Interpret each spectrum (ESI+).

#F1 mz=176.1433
Tall [> 50 %] at m/z 176.143 [C12H18N+ (precursor)].
Medium [10–50 %] at m/z 134.096 [C9H12N+ (C3H6 lost)].
Short [≤ 10 %] at m/z 121.101 [C9H13+ (C3H5N lost)] 135.044 135.055.
ID: Composition C12H18N+; not identified further. Estimated probability 0.99. Retention time: 7.1 min.

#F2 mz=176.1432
Tall [> 50 %] at m/z 176.143 [C12H18N+ (precursor)].
Medium [10–50 %] at m/z 134.096 [C9H12N+ (C3H6 lost)].
Short [≤ 10 %] at m/z 100.938 121.101 [C9H13+ (C3H5N lost)] 125.153 135.044 153.937.
ID: Composition C12H18N+; not identified further. Estimated probability 1.00. Retention time: 7.3 min.

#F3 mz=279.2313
Tall [> 50 %] at m/z 67.055 [C5H7+] 81.070 [C6H9+ (C12H22O2 lost)] 95.085 [C7H11+ (C11H20O2 lost)] 109.101 [C8H13+ (C10H18O2 lost)].
Medium [10–50 %] at m/z 123.116 [C9H15+ (C9H16O2 lost)] 137.133 [C10H17+ (C8H14O2 lost)] 279.232 [C18H31O2+ (precursor)].
Short [≤ 10 %] at m/z 69.070 [C5H9+] 80.948 115.839 161.132 [C12H17+ (C6H14O2 lost)].
ID: Composition C18H31O2+; not identified further. Class: Fatty Acyls. Estimated probability 1.00. Retention time: 7.4 min.

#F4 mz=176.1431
Tall [> 50 %] at m/z 176.143 [C12H18N+ (precursor)].
Medium [10–50 %] at m/z 134.096 [C9H12N+ (C3H6 lost)].
Short [≤ 10 %] at m/z 88.974 91.911 135.044 153.937.
ID: Composition C12H18N+; not identified further. Estimated probability 0.98. Retention time: 7.6 min.

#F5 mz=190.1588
Tall [> 50 %] at m/z 190.159 [C13H20N+ (precursor)].
Medium [10–50 %] at m/z 148.112 [C10H14N+ (C3H6 lost)] 149.023.
Short [≤ 10 %] at m/z 173.082.
ID: C13H20N+; most likely C13H19N as [M+H]+. No structure assigned. Estimated probability 0.91. Retention time: 7.6 min.

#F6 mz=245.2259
Tall [> 50 %] at m/z 245.226 [C18H29+ (precursor)].
Medium [10–50 %] at m/z 81.070 [C6H9+ (C12H20 lost)] 91.054 [C7H7+ (C11H22 lost)] 93.070 [C7H9+ (C11H20 lost)] 95.085 [C7H11+ (C11H18 lost)] 105.070 [C8H9+ (C10H20 lost)] 107.085 [C8H11+ (C10H18 lost)] 109.101 [C8H13+ (C10H16 lost)] 119.085 [C9H11+ (C9H18 lost)] 121.101 [C9H13+ (C9H16 lost)] 133.101 [C10H13+ (C8H16 lost)] 135.117 [C10H15+ (C8H14 lost)] 147.117 [C11H15+ (C7H14 lost)] 149.132 [C11H17+ (C7H12 lost)] 161.132 [C12H17+ (C6H12 lost)] 163.148 [C12H19+ (C6H10 lost)] 175.148 [C13H19+ (C5H10 lost)].
Short [≤ 10 %] at m/z 67.054 [C5H7+ (C13H22 lost)] 69.070 [C5H9+ (C13H20 lost)] 79.054 [C6H7+ (C12H22 lost)] 123.117 [C9H15+ (C9H14 lost)] 189.163 [C14H21+ (C4H8 lost)].
ID: Composition C18H29+; not identified further. Estimated probability 1.00. Retention time: 7.9 min.

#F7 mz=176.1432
Tall [> 50 %] at m/z 176.143 [C12H18N+ (precursor)].
Medium [10–50 %] at m/z 134.096 [C9H12N+ (C3H6 lost)].
Short [≤ 10 %] at m/z 89.874 107.086 [C8H11+ (C4H7N lost)] 118.142 119.085 [C9H11+ (C3H7N lost)] 121.101 [C9H13+ (C3H5N lost)] 133.101 [C10H13+ (C2H5N lost)] 149.096 153.937.
ID: Composition C12H18N+; not identified further. Estimated probability 1.00. Retention time: 7.9 min.

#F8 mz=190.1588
Tall [> 50 %] at m/z 190.159 [C13H20N+ (precursor)].
Medium [10–50 %] at m/z 148.112 [C10H14N+ (C3H6 lost)] 149.024.
Short [≤ 10 %] at m/z 56.039 63.985 77.053 93.070 [C7H9+ (C6H11N lost)] 148.086 149.082 172.086 174.128 [C12H16N+ (CH4 lost)].
ID: Composition C13H20N+; not identified further. Estimated probability 1.00. Retention time: 8.0 min.
Possible structures for C13H19N [M+H]+ (probability): 4% 3,3-dimethyl-6-propan-2-yl-1,2-dihydroindole, CC(C)c1ccc2c(c1)NCC2(C)C; 4% 2-methyl-8-propan-2-yl-1,2,3,4-tetrahydroquinoline, CC1CCc2cccc(C(C)C)c2N1; 4% 3,3-dimethyl-7-propan-2-yl-1,2-dihydroindole, CC(C)c1cccc2c1NCC2(C)C; 88% something else

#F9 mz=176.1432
Tall [> 50 %] at m/z 176.143 [C12H18N+ (precursor)].
Medium [10–50 %] at m/z 134.096 [C9H12N+ (C3H6 lost)].
Short [≤ 10 %] at m/z 75.889 95.951 135.044 136.050 147.136 153.937.
ID: Composition C12H18N+; not identified further. Estimated probability 0.98. Retention time: 8.1 min.

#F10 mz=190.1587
Tall [> 50 %] at m/z 190.159 [C13H20N+ (precursor)].
Medium [10–50 %] at m/z 148.112 [C10H14N+ (C3H6 lost)] 149.023.
Short [≤ 10 %] at m/z 58.054 107.060 108.055 148.086 149.082 172.087 173.132 [C13H17+ (NH3 lost)] 174.127 [C12H16N+ (CH4 lost)].
ID: Composition C13H20N+; not identified further. Estimated probability 1.00. Retention time: 8.2 min.
Possible structures for C13H19N [M+H]+ (probability): 4% 3,3-dimethyl-6-propan-2-yl-1,2-dihydroindole, CC(C)c1ccc2c(c1)NCC2(C)C; 4% 2-methyl-8-propan-2-yl-1,2,3,4-tetrahydroquinoline, CC1CCc2cccc(C(C)C)c2N1; 4% 3,3-dimethyl-7-propan-2-yl-1,2-dihydroindole, CC(C)c1cccc2c1NCC2(C)C; 88% something else

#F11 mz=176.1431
Tall [> 50 %] at m/z 176.143 [C12H18N+ (precursor)].
Medium [10–50 %] at m/z 134.096 [C9H12N+ (C3H6 lost)].
Short [≤ 10 %] at m/z 63.094 91.053 [C7H7+ (C5H11N lost)] 107.085 [C8H11+ (C4H7N lost)] 134.071 135.043 135.927 136.086 148.087 153.937 160.112 [C11H14N+ (CH4 lost)] 161.120.
ID: Composition C12H18N+; not identified further. Estimated probability 1.00. Retention time: 8.4 min.

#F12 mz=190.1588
Tall [> 50 %] at m/z 190.159 [C13H20N+ (precursor)].
Medium [10–50 %] at m/z 148.112 [C10H14N+ (C3H6 lost)].
Short [≤ 10 %] at m/z 59.992 80.948 107.060 134.096 [C9H12N+ (C4H8 lost)] 148.087 149.023 149.071 149.082 172.087 173.083 174.128 [C12H16N+ (CH4 lost)].
ID: Composition C13H20N+; not identified further. Estimated probability 1.00. Retention time: 8.7 min.
Possible structures for C13H19N [M+H]+ (probability): 4% 3,3-dimethyl-6-propan-2-yl-1,2-dihydroindole, CC(C)c1ccc2c(c1)NCC2(C)C; 4% 2-methyl-8-propan-2-yl-1,2,3,4-tetrahydroquinoline, CC1CCc2cccc(C(C)C)c2N1; 4% 3,3-dimethyl-7-propan-2-yl-1,2-dihydroindole, CC(C)c1cccc2c1NCC2(C)C; 88% something else

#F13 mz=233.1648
Tall [> 50 %] at m/z 233.164 [C14H21N2O+ (precursor)].
Medium [10–50 %] at m/z 148.113 [C10H14N+ (C4H7NO lost)] 174.128 [C12H16N+ (C2H5NO lost)] 190.159 [C13H20N+ (HNCO lost)].
Short [≤ 10 %] at m/z 59.050 [C3H7O+ (C11H14N2 lost)] 88.870 152.841 168.141 176.143 [C12H18N+ (C2H3NO lost)].
ID: Composition C14H21N2O+; not identified further. Estimated probability 0.97. Retention time: 8.8 min.

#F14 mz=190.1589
Tall [> 50 %] at m/z 190.159 [C13H20N+ (precursor)].
Medium [10–50 %] at m/z 148.112 [C10H14N+ (C3H6 lost)].
Short [≤ 10 %] at m/z 59.069 72.912 80.948 107.060 108.056 134.096 [C9H12N+ (C4H8 lost)] 148.087 149.023 149.082 172.087 173.082 174.128 [C12H16N+ (CH4 lost)] 184.834.
ID: Composition C13H20N+; not identified further. Estimated probability 1.00. Retention time: 8.9 min.
Possible structures for C13H19N [M+H]+ (probability): 4% 3,3-dimethyl-6-propan-2-yl-1,2-dihydroindole, CC(C)c1ccc2c(c1)NCC2(C)C; 4% 2-methyl-8-propan-2-yl-1,2,3,4-tetrahydroquinoline, CC1CCc2cccc(C(C)C)c2N1; 4% 3,3-dimethyl-7-propan-2-yl-1,2-dihydroindole, CC(C)c1cccc2c1NCC2(C)C; 88% something else

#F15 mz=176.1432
Tall [> 50 %] at m/z 176.143 [C12H18N+ (precursor)].
Medium [10–50 %] at m/z 134.096 [C9H12N+ (C3H6 lost)].
Short [≤ 10 %] at m/z 65.062 134.071 135.066 135.104 135.927 153.937 160.112 [C11H14N+ (CH4 lost)] 161.120.
ID: Composition C12H18N+; not identified further. Estimated probability 1.00. Retention time: 9.0 min.

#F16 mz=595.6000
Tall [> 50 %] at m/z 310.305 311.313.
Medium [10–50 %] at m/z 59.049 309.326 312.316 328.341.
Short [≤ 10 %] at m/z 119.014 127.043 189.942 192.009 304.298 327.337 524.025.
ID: Unassigned. Retention time: 9.7 min.

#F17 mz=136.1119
Tall [> 50 %] at m/z 136.112 [C9H14N+ (precursor)].
Medium [10–50 %] at m/z 94.065 [C6H8N+ (C3H6 lost)].
Short [≤ 10 %] at m/z 54.034 [C3H4N+ (C6H10 lost)] 65.039 67.029 68.050 [C4H6N+ (C5H8 lost)] 69.045 92.049 [C6H6N+ (C3H8 lost)] 93.045 95.060 95.068 96.044 108.055 108.081 [C7H10N+ (C2H4 lost)] 109.076 110.060 112.050 118.065 119.060 120.044 121.088 [C8H11N+•] 122.083.
ID: Composition C9H14N+; not identified further. Estimated probability 1.00. Retention time: 11.7 min.

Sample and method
Sample origin: Rattus norvegicus
MS platform: Q Exactive
Extract: 50% MeOH
Material: cecum
Setting: site NY
Method: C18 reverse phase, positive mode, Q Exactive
Project: CMI - SEED - Cecum Metabolomics
MassIVE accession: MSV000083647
